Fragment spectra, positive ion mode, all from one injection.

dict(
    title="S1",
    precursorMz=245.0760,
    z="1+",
    ms2=[(70.0651, 1.00, "C4H8N+"), (84.0442, 0.45, "C4H6NO+"), (88.0391, 0.10, "C3H6NO2+"), (100.0755, 0.04), (116.0341, 0.06, "C4H6NO3+"), (134.0445, 0.80, "C4H8NO4+"), (148.0597, 0.03), (181.0605, 0.10, "C8H9N2O3+"), (182.0445, 0.03), (199.0709, 0.05, "C8H11N2O4+"), (227.0658, 0.12, "C9H11N2O5+"), (245.0766, 0.12, "C9H13N2O6+ (precursor)")]
)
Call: Ion C9H13N2O6+, likely [M+H]+ of C9H12N2O6; structure open. (p = 0.89). It comes off at 185 s.
Candidates, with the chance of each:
- PyroGlu-Asp, O=C(O)CC(NC(=O)C1CCC(=O)N1)C(=O)O as [M+H]+ (50%)
- NC(CCC(=O)O)C(=O)NC(CC(=O)O)C(=O)O as [M+H-H2O]+ (4%)
- not listed (46%)

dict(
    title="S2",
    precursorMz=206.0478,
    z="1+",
    ms2=[(56.0497, 0.04, "C3H6N+"), (88.0392, 0.13, "C3H6NO2+"), (102.0549, 0.14, "C4H8NO2+"), (105.0005, 0.07, "C3H5O2S+"), (108.0441, 0.06, "C6H6NO+"), (114.0371, 0.08, "C5H8NS+"), (126.0549, 0.16, "C6H8NO2+"), (134.0450, 0.06, "C4H8NO4+"), (142.0322, 0.04), (160.0425, 1.00, "C6H10NO2S+"), (169.0352, 0.07), (188.0550, 0.04), (188.0915, 0.04), (206.0487, 0.11, "C7H12NO4S+ (precursor)")]
)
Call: Ion C7H12NO4S+, likely [M+H]+ of C7H11NO4S; structure open. Class: Carboxylic acids and derivatives. (p = 0.98). It comes off at 167 s.

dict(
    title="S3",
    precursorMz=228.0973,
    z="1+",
    ms2=[(70.0651, 0.18, "C4H8N+"), (71.0492, 0.05, "C4H7O+"), (96.0442, 1.00, "C5H6NO+"), (111.0551, 0.04), (114.0660, 0.04, "C4H8N3O+"), (115.0387, 0.03), (133.0496, 0.04, "C5H9O4+"), (138.1025, 0.17, "C7H12N3+"), (166.0972, 0.51, "C8H12N3O+"), (182.0927, 0.04, "C8H12N3O2+"), (184.1076, 0.03), (228.0983, 0.60, "C9H14N3O4+ (precursor)")]
)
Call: Composition C9H14N3O4+; not identified further. (p = 0.98). It comes off at 176 s.

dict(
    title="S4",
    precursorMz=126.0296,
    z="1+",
    ms2=[(55.0293, 0.47, "C2H3N2+"), (56.0497, 0.05), (70.0400, 0.26), (70.0652, 0.03), (80.0494, 0.06), (82.0650, 0.02), (83.0239, 0.02, "C3H3N2O+"), (84.0443, 0.12), (98.0348, 0.35, "C3H4N3O+"), (98.0596, 0.05), (99.0186, 0.03, "C3H3N2O2+"), (108.0188, 0.03, "C4H2N3O+"), (108.0442, 0.25), (126.0297, 1.00, "C4H4N3O2+ (precursor)")]
)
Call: Ion C4H4N3O2+, likely [M+H]+ of C4H3N3O2; structure open. (p = 0.97). It comes off at 164 s.
Candidates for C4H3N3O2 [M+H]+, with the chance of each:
- 5-iminopyrimidine-2,4-dione, N=C1C=NC(=O)NC1=O (11%)
- NC1=NC(=O)C(=O)N=C1 (in silico) (4%)
- O=c1[nH]c2conc2[nH]1 (in silico) (3%)
- 4,6-dihydroimidazo[4,5-d][1,3]oxazol-5-one, O=c1[nH]c2ncoc2[nH]1 (3%)
- not listed (79%)

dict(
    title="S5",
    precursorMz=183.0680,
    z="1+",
    ms2=[(55.0545, 0.22, "C4H7+"), (57.0336, 0.07, "C3H5O+"), (71.0490, 0.21, "C4H7O+"), (73.0648, 0.03), (83.0490, 0.59, "C5H7O+"), (101.0595, 1.00, "C5H9O2+"), (119.0702, 0.11, "C5H11O3+"), (155.0560, 0.05), (165.0578, 0.47, "C6H13O3S+"), (183.0682, 0.44, "C6H15O4S+ (precursor)")]
)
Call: Ion C6H15O4S+, likely [M+H]+ of C6H14O4S; structure open. (p = 0.91). It comes off at 151 s.

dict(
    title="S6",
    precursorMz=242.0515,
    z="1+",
    ms2=[(73.0105, 0.10, "C3H5S+"), (74.0058, 0.07, "C2H4NS+"), (110.0712, 0.26), (114.0664, 0.04), (116.0525, 0.05, "C5H10NS+"), (120.0113, 0.06, "C3H6NO2S+"), (121.0315, 0.24, "C4H9O2S+"), (152.9673, 0.05, "C3H5O3S2+"), (153.0036, 1.00, "C4H9O2S2+"), (156.0765, 0.42), (196.0456, 0.29, "C6H14NO2S2+"), (196.1077, 0.20), (225.0244, 0.96, "C7H13O4S2+"), (242.0509, 0.47, "C7H16NO4S2+ (precursor)")]
)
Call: Ion C7H16NO4S2+, likely [M+H]+ of C7H15NO4S2; structure open. Class: Carboxylic acids and derivatives. (p = 0.98). It comes off at 184 s.
Candidates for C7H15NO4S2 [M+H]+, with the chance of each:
- 2-amino-3-(3-methylsulfonylpropylsulfanyl)propanoic acid, CS(=O)(=O)CCCSCC(N)C(=O)O (in silico) (13%)
- not listed (87%)

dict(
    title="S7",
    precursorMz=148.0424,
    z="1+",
    ms2=[(58.9952, 0.13, "C2H3S+"), (74.0058, 0.50, "C2H4NS+"), (76.0215, 0.07, "C2H6NS+"), (76.0393, 0.15, "C2H6NO2+"), (84.0443, 0.09, "C4H6NO+"), (85.0105, 0.18, "C4H5S+"), (86.9898, 0.12, "C3H3OS+"), (102.0008, 0.15, "C3H4NOS+"), (102.0371, 0.19, "C4H8NS+"), (105.0003, 0.10, "C3H5O2S+"), (106.0498, 0.07), (120.0112, 0.71, "C3H6NO2S+"), (131.0160, 0.17, "C5H7O2S+"), (148.0424, 1.00, "C5H10NO2S+ (precursor)")]
)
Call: Composition C5H10NO2S+; not identified further. Class: Carboxylic acids and derivatives. (p = 0.94). It comes off at 164 s.

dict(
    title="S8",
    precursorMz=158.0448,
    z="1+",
    ms2=[(55.0181, 0.05, "C3H3O+"), (84.0443, 0.60, "C4H6NO+"), (98.0712, 0.10), (98.0963, 0.08), (100.0393, 0.08, "C4H6NO2+"), (106.9917, 0.04), (112.0392, 1.00, "C5H6NO2+"), (112.1119, 0.27), (125.0025, 0.06), (130.0497, 0.34, "C5H8NO3+"), (140.0341, 0.06, "C6H6NO3+"), (140.0703, 0.04), (140.1068, 0.05), (158.0448, 0.06, "C6H8NO4+ (precursor)")]
)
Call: Composition C6H8NO4+; not identified further. (p = 1.00). It comes off at 177 s.
Candidates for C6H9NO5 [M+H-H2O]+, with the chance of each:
- succinylglycine, O=C(O)CCC(=O)NCC(=O)O (40%)
- not listed (60%)

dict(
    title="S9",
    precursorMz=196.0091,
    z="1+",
    ms2=[(71.0492, 0.04), (74.0058, 1.00, "C2H4NS+"), (78.9670, 0.16, "CH3S2+"), (80.0494, 0.07, "C5H6N+"), (96.0678, 0.06), (106.9619, 0.15, "C2H3OS2+"), (106.9962, 0.09), (120.0112, 0.26, "C3H6NO2S+"), (150.0038, 0.05, "C4H8NOS2+"), (151.9836, 0.08, "C3H6NO2S2+"), (177.9983, 0.04, "C5H8NO2S2+"), (178.9828, 0.10, "C5H7O3S2+"), (179.0172, 0.06), (196.0096, 0.10, "C5H10NO3S2+ (precursor)")]
)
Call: Composition C5H10NO3S2+; not identified further. Class: Carboxylic acids and derivatives. (p = 0.99). It comes off at 151 s.

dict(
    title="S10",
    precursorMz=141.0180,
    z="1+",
    ms2=[(67.0180, 0.03), (69.0335, 0.07, "C4H5O+"), (85.0282, 0.04, "C4H5O2+"), (95.0126, 1.00, "C5H3O2+"), (95.0602, 0.51), (97.0283, 0.06, "C5H5O2+"), (113.0231, 0.05, "C5H5O3+"), (141.0175, 0.18, "C6H5O4+ (precursor)")]
)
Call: Composition C6H5O4+; not identified further. May be an in-source fragment. (p = 1.00). It comes off at 151 s.

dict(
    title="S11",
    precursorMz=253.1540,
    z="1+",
    ms2=[(84.0806, 0.12, "C5H10N+"), (107.0490, 0.76, "C7H7O+"), (130.0861, 0.46, "C6H12NO2+"), (147.1126, 1.00, "C6H15N2O2+"), (253.1540, 0.09, "C13H21N2O3+ (precursor)")]
)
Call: Ion C13H21N2O3+, likely [M+H]+ of C13H20N2O3; structure open. Class: Carboxylic acids and derivatives. (p = 0.99). It comes off at 169 s.
Candidates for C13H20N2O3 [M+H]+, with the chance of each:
- 2-amino-6-[(2-hydroxyphenyl)methylamino]hexanoic acid, NC(CCCCNCc1ccccc1O)C(=O)O (36%)
- 6-amino-2-[(2-hydroxyphenyl)methylamino]hexanoic acid, NCCCCC(NCc1ccccc1O)C(=O)O (8%)
- NC(CCCCNCc1ccc(O)cc1)C(=O)O (in silico) (5%)
- not listed (51%)

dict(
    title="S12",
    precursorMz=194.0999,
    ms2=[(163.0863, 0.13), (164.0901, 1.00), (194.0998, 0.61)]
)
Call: Unknown. It comes off at 182 s.

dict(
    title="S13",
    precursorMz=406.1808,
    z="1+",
    ms2=[(60.0445, 0.07), (84.0443, 0.06, "C4H6NO+"), (116.0704, 0.22), (126.0548, 0.55, "C6H8NO2+"), (138.0549, 0.10, "C7H8NO2+"), (144.0655, 0.13, "C6H10NO3+"), (168.0652, 0.06, "C8H10NO3+"), (185.0917, 0.04), (186.0758, 0.21, "C8H12NO4+"), (203.1023, 1.00, "C8H15N2O4+"), (204.0864, 0.35, "C8H14NO5+")]
)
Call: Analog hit: Aspartylglycosamine | CC(=O)NC1C(NC(=O)CC(N)C(=O)O)OC(CO)C(O)C1O | [M+H]+ | delta +70.0419 | +C4H6O. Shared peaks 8, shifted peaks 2. Formula C16H27N3O9, [M+H]+. Treat the relationship as a lead only. It comes off at 168 s.

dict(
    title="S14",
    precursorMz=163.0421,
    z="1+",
    ms2=[(69.0335, 1.00, "C4H5O+"), (81.0334, 0.05, "C5H5O+"), (87.0262, 0.07, "C4H7S+"), (117.0367, 0.05, "C5H9OS+"), (133.0316, 0.16, "C5H9O2S+"), (135.0550, 0.06), (163.0410, 0.19, "C6H11O3S+ (precursor)")]
)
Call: Ion formula probably C6H11O3S+. (p = 0.82). It comes off at 160 s.

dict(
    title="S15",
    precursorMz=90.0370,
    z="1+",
    ms2=[(61.0108, 0.20, "C2H5S+"), (72.0808, 0.20), (73.0106, 0.20, "C3H5S+"), (74.0058, 0.51, "C2H4NS+"), (75.0137, 0.44), (90.0371, 1.00, "C3H8NS+ (precursor)")]
)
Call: Ion C3H8NS+, likely [M+H]+ of C3H7NS; structure open. (p = 0.99). It comes off at 176 s.
Candidates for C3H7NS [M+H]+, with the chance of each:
- 2-methylsulfanylethanimine, CSCC=N (16%)
- N-methylsulfanylethenamine, C=CNSC (4%)
- methyl ethanimidothioate, CSC(C)=N (4%)
- not listed (76%)

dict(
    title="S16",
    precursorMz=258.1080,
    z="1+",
    ms2=[(82.0650, 0.23, "C5H8N+"), (84.0443, 0.67, "C4H6NO+"), (85.0282, 0.20, "C4H5O2+"), (126.0661, 0.54, "C5H8N3O+"), (128.0704, 1.00, "C6H10NO2+"), (129.0656, 0.14, "C5H9N2O2+"), (130.0497, 0.30, "C5H8NO3+"), (131.0338, 0.08, "C5H7O4+"), (147.0763, 0.09, "C5H11N2O3+"), (195.0759, 0.09, "C9H11N2O3+"), (212.0908, 0.63), (223.0708, 0.14, "C10H11N2O4+"), (230.1018, 0.09), (241.0814, 0.35, "C10H13N2O5+")]
)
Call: Ion C10H16N3O5+, likely [M+H]+ of C10H15N3O5; structure open. (p = 0.91). It comes off at 169 s.

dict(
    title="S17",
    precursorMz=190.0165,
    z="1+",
    ms2=[(85.0646, 0.05), (110.0599, 1.00, "C6H8NO+"), (144.1129, 0.43), (148.0966, 0.04), (190.0166, 0.17, "C6H8NO4S+ (precursor)")]
)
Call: Ion C6H8NO4S+, likely [M+H]+ of C6H7NO4S; structure open. (p = 0.96). It comes off at 178 s.

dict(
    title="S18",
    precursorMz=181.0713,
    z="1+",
    ms2=[(65.0057, 0.01), (69.0335, 0.14, "C4H5O+"), (71.0492, 0.02, "C4H7O+"), (81.0447, 0.02, "C4H5N2+"), (87.0261, 0.01), (99.0441, 0.02, "C5H7O2+"), (122.0709, 0.02, "C6H8N3+"), (124.0505, 0.05, "C5H6N3O+"), (133.0317, 0.03), (138.0659, 0.04, "C6H8N3O+"), (139.0981, 0.02), (142.0610, 0.04, "C5H8N3O2+"), (163.0417, 0.04), (181.0718, 1.00, "C7H9N4O2+ (precursor)")]
)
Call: Ion C7H9N4O2+, likely [M+H]+ of C7H8N4O2; structure open. (p = 0.93). It comes off at 175 s.
Candidates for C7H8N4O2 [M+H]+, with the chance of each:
- Theophylline, Cn1c(=O)c2[nH]cnc2n(C)c1=O (11%)
- 1-methyl-8-methylidene-7,9-dihydro-3H-purine-2,6-dione, C=C1Nc2[nH]c(=O)n(C)c(=O)c2N1 (7%)
- 1,9-dimethyl-3H-purine-2,6-dione, Cn1c(=O)[nH]c2c(ncn2C)c1=O (5%)
- Paraxanthine, Cn1c(O)nc2ncn(C)c2c1=O (4%)
- not listed (73%)

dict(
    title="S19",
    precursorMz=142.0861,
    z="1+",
    ms2=[(68.0495, 0.13, "C4H6N+"), (70.0004, 0.08), (72.9370, 0.05), (84.0807, 0.08, "C5H10N+"), (96.0443, 0.12, "C5H6NO+"), (96.0806, 0.54, "C6H10N+"), (113.0141, 0.05), (113.9635, 0.09), (114.0550, 0.04, "C5H8NO2+"), (114.0660, 0.05), (124.0756, 0.07, "C7H10NO+"), (127.0623, 0.05), (131.9744, 0.04), (142.0861, 1.00, "C7H12NO2+ (precursor)")]
)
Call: Composition C7H12NO2+; not identified further. (p = 0.99). It comes off at 173 s.

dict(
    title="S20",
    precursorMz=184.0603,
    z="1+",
    ms2=[(55.0181, 0.11, "C3H3O+"), (71.0603, 0.23), (82.0650, 0.08, "C5H8N+"), (84.0443, 0.52, "C4H6NO+"), (86.0599, 0.06, "C4H8NO+"), (110.0600, 0.11, "C6H8NO+"), (114.0550, 0.06, "C5H8NO2+"), (125.0708, 0.20), (128.0704, 0.14, "C6H10NO2+"), (142.0497, 0.10, "C6H8NO3+"), (156.0654, 0.14, "C7H10NO3+"), (156.1129, 0.20), (166.0496, 0.10, "C8H8NO3+"), (184.0603, 1.00, "C8H10NO4+ (precursor)")]
)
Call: Composition C8H10NO4+; not identified further. (p = 0.99). It comes off at 167 s.

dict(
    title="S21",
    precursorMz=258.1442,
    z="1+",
    ms2=[(84.0441, 0.06, "C4H6NO+"), (84.0806, 0.18, "C5H10N+"), (101.1072, 0.03, "C5H13N2+"), (102.0549, 0.04, "C4H8NO2+"), (129.1020, 0.57, "C6H13N2O+"), (130.0861, 0.11, "C6H12NO2+"), (147.1125, 0.11, "C6H15N2O2+"), (157.0970, 0.08, "C7H13N2O2+"), (178.0529, 0.10), (195.1126, 0.03, "C10H15N2O2+"), (222.1234, 0.07, "C11H16N3O2+"), (240.1338, 0.15, "C11H18N3O3+"), (241.1178, 0.04, "C11H17N2O4+"), (258.1443, 1.00, "C11H20N3O4+ (precursor)")]
)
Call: Composition C11H20N3O4+; not identified further. Class: Carboxylic acids and derivatives. (p = 1.00). It comes off at 157 s.

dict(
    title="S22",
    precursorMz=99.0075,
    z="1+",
    ms2=[(53.0025, 0.10, "C3HO+"), (53.0389, 0.09), (57.0338, 0.09), (69.0335, 0.10), (71.0127, 0.93, "C3H3O2+"), (71.0491, 0.13), (81.0335, 0.06), (81.0698, 0.05), (99.0075, 1.00, "C4H3O3+ (precursor)")]
)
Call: Composition C4H3O3+; not identified further. (p = 1.00). It comes off at 169 s.
Candidates, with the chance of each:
- Fumaric acid, O=C(O)C=CC(=O)O as [M+H-H2O]+ (26%)
- 3-methylideneoxetane-2,4-dione, C=C1C(=O)OC1=O as [M+H]+ (9%)
- not listed (65%)

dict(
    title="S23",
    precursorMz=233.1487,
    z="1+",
    ms2=[(69.0335, 0.06, "C4H5O+"), (84.0442, 0.08, "C4H6NO+"), (84.0807, 0.44, "C5H10N+"), (104.0704, 0.16, "C4H10NO2+"), (129.0654, 0.07, "C5H9N2O2+"), (130.0498, 0.45, "C5H8NO3+"), (130.0864, 0.09, "C6H12NO2+"), (147.0763, 0.11, "C5H11N2O3+"), (152.1065, 0.06, "C9H14NO+"), (170.1173, 1.00, "C9H16NO2+"), (198.0756, 0.14), (215.1016, 0.05), (216.0312, 0.05), (233.1487, 0.54, "C10H21N2O4+ (precursor)")]
)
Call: Ion C10H21N2O4+, likely [M+H]+ of C10H20N2O4; structure open. Class: Carboxylic acids and derivatives. (p = 0.96). It comes off at 183 s.

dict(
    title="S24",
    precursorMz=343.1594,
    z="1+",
    ms2=[(70.0651, 0.26, "C4H8N+"), (86.0600, 0.04), (114.0659, 0.08, "C4H8N3O+"), (127.0864, 1.00, "C6H11N2O+"), (155.0813, 0.86, "C7H11N2O2+"), (167.0812, 0.03), (189.0866, 0.17, "C7H13N2O4+"), (268.1287, 0.05, "C12H18N3O4+"), (286.1390, 0.03), (343.1611, 0.10, "C14H23N4O6+ (precursor)")]
)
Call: Ion C14H23N4O6+, likely [M+H]+ of C14H22N4O6; structure open. Class: Carboxylic acids and derivatives. (p = 0.99). It comes off at 168 s.
Candidates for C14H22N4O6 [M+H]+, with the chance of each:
- NCC(=O)N1CCCC1C(=O)N1CC(O)CC1C(=O)NCC(=O)O (in silico) (20%)
- not listed (80%)

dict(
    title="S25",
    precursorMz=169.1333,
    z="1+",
    ms2=[(97.0759, 0.05, "C5H9N2+"), (100.0755, 1.00, "C5H10NO+"), (123.0551, 0.16), (125.0708, 0.10, "C6H9N2O+"), (169.1332, 0.18, "C9H17N2O+ (precursor)")]
)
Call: Composition C9H17N2O+; not identified further. (p = 0.97). It comes off at 156 s.

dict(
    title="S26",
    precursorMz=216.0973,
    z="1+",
    ms2=[(56.0497, 0.01, "C3H6N+"), (70.0651, 0.06, "C4H8N+"), (74.0599, 0.12, "C3H8NO+"), (90.0547, 0.01, "C3H8NO2+"), (114.0660, 0.06, "C4H8N3O+"), (115.0502, 0.01, "C4H7N2O2+"), (116.0703, 0.07, "C5H10NO2+"), (153.0659, 0.03, "C7H9N2O2+"), (158.0922, 0.01, "C6H12N3O2+"), (170.0923, 0.02, "C7H12N3O2+"), (188.1028, 0.02, "C7H14N3O3+"), (198.0871, 0.06, "C8H12N3O3+"), (198.1124, 0.02), (216.0976, 1.00, "C8H14N3O4+ (precursor)")]
)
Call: Ion formula probably C8H14N3O4+. Class: Carboxylic acids and derivatives. (p = 0.90). It comes off at 150 s.

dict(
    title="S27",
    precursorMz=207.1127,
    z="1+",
    ms2=[(80.0493, 0.08, "C5H6N+"), (100.0754, 0.01, "C5H10NO+"), (106.0649, 0.08, "C7H8N+"), (118.0646, 0.01, "C8H8N+"), (120.0806, 0.03, "C8H10N+"), (128.0704, 0.11, "C6H10NO2+"), (130.0648, 0.05, "C9H8N+"), (132.0806, 0.14, "C9H10N+"), (134.0959, 0.01, "C9H12N+"), (161.0459, 0.01), (161.0710, 0.02, "C9H9N2O+"), (161.1073, 0.03, "C10H13N2+"), (163.1227, 0.02, "C10H15N2+"), (207.1124, 1.00, "C11H15N2O2+ (precursor)")]
)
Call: Ion C11H15N2O2+, likely [M+H]+ of C11H14N2O2; structure open. (p = 0.95). It comes off at 164 s.
Candidates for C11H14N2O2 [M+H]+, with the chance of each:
- 2-[(2S)-2-pyridin-3-ylpyrrolidin-1-yl]acetic acid, O=C(O)CN1CCCC1c1cccnc1 (11%)
- 1-methyl-5-pyridin-3-ylpyrrolidine-2-carboxylic acid, CN1C(C(=O)O)CCC1c1cccnc1 (4%)
- not listed (85%)

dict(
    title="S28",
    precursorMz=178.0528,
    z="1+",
    ms2=[(88.0213, 0.12, "C3H6NS+"), (88.0392, 0.24, "C3H6NO2+"), (90.9476, 0.06), (95.0123, 0.04), (96.0160, 0.15), (105.0003, 0.42, "C3H5O2S+"), (106.0042, 0.30), (114.0369, 0.10, "C5H8NS+"), (120.0110, 0.05, "C3H6NO2S+"), (131.9934, 0.07), (132.0475, 1.00, "C5H10NOS+"), (142.0215, 0.05), (160.0420, 0.08, "C6H10NO2S+"), (178.0527, 0.84, "C6H12NO3S+ (precursor)")]
)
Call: Ion C6H12NO3S+, likely [M+H]+ of C6H11NO3S; structure open. Class: Carboxylic acids and derivatives. (p = 0.97). It comes off at 152 s.
Candidates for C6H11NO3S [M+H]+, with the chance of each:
- 5-methyl-1-oxido-1,4-thiazinan-1-ium-3-carboxylic acid, CC1C[S+]([O-])CC(C(=O)O)N1 (20%)
- not listed (80%)

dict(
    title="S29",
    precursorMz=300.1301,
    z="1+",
    ms2=[(151.0612, 0.47, "C6H7N4O+"), (168.0876, 1.00, "C6H10N5O+"), (243.0975, 0.04), (283.1031, 0.06, "C11H15N4O5+"), (300.1295, 0.49, "C11H18N5O5+ (precursor)")]
)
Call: Ion C11H18N5O5+, likely [M+H]+ of C11H17N5O5; structure open. (p = 0.99). It comes off at 152 s.
Candidates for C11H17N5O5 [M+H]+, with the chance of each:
- CN1c2c(ncn2C2OC(CO)C(O)C2O)C(=O)NC1N (16%)
- CC1(N)N=C2C(=NCN2C2OC(CO)C(O)C2O)C(=O)N1 (6%)
- 6-Hydroxymethyladenosine, NC1(CO)N=CN=C2C1=NCN2C1OC(CO)C(O)C1O (5%)
- not listed (73%)

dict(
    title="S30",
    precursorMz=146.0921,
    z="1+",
    ms2=[(60.0558, 0.07), (86.0599, 0.16, "C4H8NO+"), (87.0439, 0.24, "C4H7O2+"), (101.0596, 0.05), (101.0706, 0.03), (104.0704, 1.00, "C4H10NO2+"), (128.0817, 0.06, "C5H10N3O+"), (129.0657, 0.04), (146.0922, 0.98, "C5H12N3O2+ (precursor)")]
)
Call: Ion C5H12N3O2+, likely [M+H]+ of C5H11N3O2; structure open. Class: Carboxylic acids and derivatives. (p = 0.98). It comes off at 161 s.
Candidates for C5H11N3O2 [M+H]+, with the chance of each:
- 4-guanidinobutanoic acid, NC(N)=NCCCC(=O)O (23%)
- not listed (77%)

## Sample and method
Organism: Homo sapiens
Preparation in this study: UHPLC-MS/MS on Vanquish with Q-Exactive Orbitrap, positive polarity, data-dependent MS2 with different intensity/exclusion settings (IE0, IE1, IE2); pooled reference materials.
Run details: treatment: smokers; method: LC-MS/MS positive, data-dependent MS2 setting IE2; material: urine
Title: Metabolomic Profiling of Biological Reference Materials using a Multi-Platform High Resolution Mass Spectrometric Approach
